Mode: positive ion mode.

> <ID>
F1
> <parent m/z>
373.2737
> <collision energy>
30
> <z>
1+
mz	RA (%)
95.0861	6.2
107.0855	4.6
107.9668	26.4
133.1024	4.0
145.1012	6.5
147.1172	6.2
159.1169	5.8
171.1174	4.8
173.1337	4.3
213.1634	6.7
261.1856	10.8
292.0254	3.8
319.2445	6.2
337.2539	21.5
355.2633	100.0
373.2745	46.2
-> Composition C24H37O3+; not identified further. Class: Steroids and steroid derivatives. (p = 1.00). Retention time: 16.1 min.
Assigned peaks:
- 95.0861 C7H11+
- 107.0855 C8H11+
- 145.1012 C11H13+
- 147.1172 C11H15+
- 159.1169 C12H15+
- 171.1174 C13H15+
- 213.1634 C16H21+
- 261.1856 C17H25O2+
- 337.2539 C24H33O+ (loss of 2 H2O)
- 355.2633 C24H35O2+ (loss of H2O)
- 373.2745 precursor

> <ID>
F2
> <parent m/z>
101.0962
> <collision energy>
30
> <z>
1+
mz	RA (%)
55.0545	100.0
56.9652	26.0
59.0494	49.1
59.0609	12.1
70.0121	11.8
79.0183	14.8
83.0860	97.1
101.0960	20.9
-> Likely formula C6H12O ([M+H]+, ion C6H13O+). (p = 0.71). Retention time: 16.1 min.
Assigned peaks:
- 55.0545 C4H7+ (loss of C2H6O)
- 59.0494 C3H7O+ (loss of C3H6)
- 83.0860 C6H11+ (loss of H2O)
- 101.0960 precursor

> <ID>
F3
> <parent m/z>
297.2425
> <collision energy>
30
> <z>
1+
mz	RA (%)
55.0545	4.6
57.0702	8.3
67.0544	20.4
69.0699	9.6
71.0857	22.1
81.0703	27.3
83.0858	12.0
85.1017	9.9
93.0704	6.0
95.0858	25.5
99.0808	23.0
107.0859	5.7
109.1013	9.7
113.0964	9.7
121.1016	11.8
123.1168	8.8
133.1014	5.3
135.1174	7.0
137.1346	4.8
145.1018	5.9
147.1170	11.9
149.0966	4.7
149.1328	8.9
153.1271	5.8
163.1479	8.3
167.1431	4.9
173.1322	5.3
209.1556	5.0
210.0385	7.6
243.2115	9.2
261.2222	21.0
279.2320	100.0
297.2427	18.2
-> Composition C18H33O3+; not identified further. (p = 0.99). Retention time: 16.1 min.
Assigned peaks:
- 55.0545 C4H7+
- 57.0702 C4H9+
- 67.0544 C5H7+
- 69.0699 C5H9+
- 71.0857 C5H11+
- 81.0703 C6H9+
- 83.0858 C6H11+
- 85.1017 C6H13+
- 93.0704 C7H9+
- 95.0858 C7H11+
- 99.0808 C6H11O+
- 107.0859 C8H11+
- 109.1013 C8H13+
- 113.0964 C7H13O+
- 121.1016 C9H13+
- 123.1168 C9H15+
- 133.1014 C10H13+
- 135.1174 C10H15+
- 145.1018 C11H13+
- 147.1170 C11H15+
- 149.0966 C10H13O+
- 149.1328 C11H17+
- 153.1271 C10H17O+
- 163.1479 C12H19+
- 167.1431 C11H19O+
- 243.2115 C18H27+ (loss of 3 H2O)
- 261.2222 C18H29O+ (loss of 2 H2O)
- 279.2320 C18H31O2+ (loss of H2O)
- 297.2427 precursor

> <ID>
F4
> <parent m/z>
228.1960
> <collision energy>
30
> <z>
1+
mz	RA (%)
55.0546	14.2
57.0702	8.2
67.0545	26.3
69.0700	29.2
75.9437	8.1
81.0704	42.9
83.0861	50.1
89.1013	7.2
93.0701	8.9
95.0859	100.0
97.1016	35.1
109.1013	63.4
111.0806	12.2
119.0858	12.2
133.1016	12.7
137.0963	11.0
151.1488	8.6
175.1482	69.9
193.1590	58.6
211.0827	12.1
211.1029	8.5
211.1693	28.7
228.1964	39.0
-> Composition C13H26NO2+; not identified further. Class: Fatty Acyls. (p = 1.00). Retention time: 16.1 min.
Assigned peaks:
- 55.0546 C4H7+
- 57.0702 C4H9+
- 67.0545 C5H7+
- 69.0700 C5H9+
- 81.0704 C6H9+
- 83.0861 C6H11+
- 93.0701 C7H9+
- 95.0859 C7H11+
- 97.1016 C7H13+
- 109.1013 C8H13+
- 111.0806 C7H11O+
- 119.0858 C9H11+
- 133.1016 C10H13+ (loss of C3H13NO2)
- 151.1488 C11H19+ (loss of C2H7NO2)
- 175.1482 C13H19+ (loss of 2 H2O + NH3)
- 193.1590 C13H21O+ (loss of H2O + NH3)
- 211.1693 C13H23O2+ (loss of NH3)
- 228.1964 precursor

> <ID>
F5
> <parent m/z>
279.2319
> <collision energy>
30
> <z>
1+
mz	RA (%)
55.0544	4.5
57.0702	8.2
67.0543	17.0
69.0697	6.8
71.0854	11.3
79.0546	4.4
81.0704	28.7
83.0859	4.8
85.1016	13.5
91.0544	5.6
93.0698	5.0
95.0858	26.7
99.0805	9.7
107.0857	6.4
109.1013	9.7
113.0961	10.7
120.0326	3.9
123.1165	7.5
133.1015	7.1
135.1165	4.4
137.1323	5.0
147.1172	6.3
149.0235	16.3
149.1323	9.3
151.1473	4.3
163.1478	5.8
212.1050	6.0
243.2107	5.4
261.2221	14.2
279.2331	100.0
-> Composition C18H31O2+; not identified further. Class: Fatty Acyls. (p = 1.00). Retention time: 16.1 min.
Assigned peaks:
- 55.0544 C4H7+
- 57.0702 C4H9+
- 67.0543 C5H7+
- 69.0697 C5H9+
- 71.0854 C5H11+
- 79.0546 C6H7+
- 81.0704 C6H9+
- 83.0859 C6H11+
- 85.1016 C6H13+
- 91.0544 C7H7+
- 93.0698 C7H9+
- 95.0858 C7H11+
- 99.0805 C6H11O+
- 107.0857 C8H11+
- 109.1013 C8H13+
- 113.0961 C7H13O+
- 123.1165 C9H15+
- 133.1015 C10H13+
- 135.1165 C10H15+
- 137.1323 C10H17+
- 147.1172 C11H15+
- 149.1323 C11H17+
- 151.1473 C11H19+
- 163.1478 C12H19+
- 243.2107 C18H27+ (loss of 2 H2O)
- 261.2221 C18H29O+ (loss of H2O)
- 279.2331 precursor

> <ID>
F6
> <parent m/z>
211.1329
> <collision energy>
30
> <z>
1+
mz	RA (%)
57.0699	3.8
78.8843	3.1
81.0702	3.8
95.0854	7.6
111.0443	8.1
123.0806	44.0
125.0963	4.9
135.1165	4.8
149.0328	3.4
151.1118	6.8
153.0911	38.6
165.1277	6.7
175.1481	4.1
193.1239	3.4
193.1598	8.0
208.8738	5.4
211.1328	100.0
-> Composition C12H19O3+; not identified further. (p = 1.00). Retention time: 16.2 min.
Assigned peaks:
- 57.0699 C4H9+
- 81.0702 C6H9+
- 95.0854 C7H11+
- 111.0443 C6H7O2+
- 123.0806 C8H11O+ (loss of C4H8O2)
- 125.0963 C8H13O+ (loss of C4H6O2)
- 135.1165 C10H15+ (loss of C2H4O3)
- 151.1118 C10H15O+ (loss of C2H4O2)
- 153.0911 C9H13O2+ (loss of C3H6O)
- 165.1277 C11H17O+ (loss of CH2O2)
- 211.1328 precursor

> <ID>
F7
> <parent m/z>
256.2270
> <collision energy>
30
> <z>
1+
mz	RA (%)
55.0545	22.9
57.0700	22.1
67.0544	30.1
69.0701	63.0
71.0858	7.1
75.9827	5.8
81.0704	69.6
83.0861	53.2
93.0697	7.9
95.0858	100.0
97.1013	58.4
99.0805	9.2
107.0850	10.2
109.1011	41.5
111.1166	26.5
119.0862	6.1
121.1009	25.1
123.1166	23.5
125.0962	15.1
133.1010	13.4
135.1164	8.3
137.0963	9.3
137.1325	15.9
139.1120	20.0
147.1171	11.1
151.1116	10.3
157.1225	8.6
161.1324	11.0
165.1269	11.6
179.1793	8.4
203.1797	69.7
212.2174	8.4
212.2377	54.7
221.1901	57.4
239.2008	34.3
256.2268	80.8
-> Composition C15H30NO2+; not identified further. (p = 1.00). Retention time: 16.2 min.
Assigned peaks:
- 55.0545 C4H7+
- 57.0700 C4H9+
- 67.0544 C5H7+
- 69.0701 C5H9+
- 71.0858 C5H11+
- 81.0704 C6H9+
- 83.0861 C6H11+
- 93.0697 C7H9+
- 95.0858 C7H11+
- 97.1013 C7H13+
- 99.0805 C6H11O+
- 107.0850 C8H11+
- 109.1011 C8H13+
- 111.1166 C8H15+
- 119.0862 C9H11+
- 121.1009 C9H13+
- 123.1166 C9H15+
- 125.0962 C8H13O+
- 133.1010 C10H13+
- 135.1164 C10H15+
- 137.0963 C9H13O+
- 137.1325 C10H17+
- 139.1120 C9H15O+
- 157.1225 C9H17O2+ (loss of C6H13N)
- 161.1324 C12H17+ (loss of C3H13NO2)
- 179.1793 C13H23+ (loss of C2H7NO2)
- 203.1797 C15H23+ (loss of 2 H2O + NH3)
- 212.2377 C14H30N+ (loss of CO2)
- 221.1901 C15H25O+ (loss of H2O + NH3)
- 239.2008 C15H27O2+ (loss of NH3)
- 256.2268 precursor

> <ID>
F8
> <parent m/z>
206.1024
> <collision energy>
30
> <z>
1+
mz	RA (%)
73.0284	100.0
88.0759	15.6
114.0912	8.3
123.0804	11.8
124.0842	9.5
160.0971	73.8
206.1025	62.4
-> Likely formula C8H15NO5 ([M+H]+, ion C8H16NO5+). Class: Carboxylic acids and derivatives. (p = 0.89). Retention time: 16.2 min.
Assigned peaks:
- 73.0284 C3H5O2+
- 88.0759 C4H10NO+
- 114.0912 C6H12NO+ (loss of C2H4O4)
- 160.0971 C7H14NO3+ (loss of CH2O2)
- 206.1025 precursor
Ranked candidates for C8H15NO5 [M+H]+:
- O=COCCN(CCO)CCOC=O (in silico) 0.12
- not listed 0.88

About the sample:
Mass spectrometer: Thermo Q Exactive Orbitrap
Run type: pooled QC
Sample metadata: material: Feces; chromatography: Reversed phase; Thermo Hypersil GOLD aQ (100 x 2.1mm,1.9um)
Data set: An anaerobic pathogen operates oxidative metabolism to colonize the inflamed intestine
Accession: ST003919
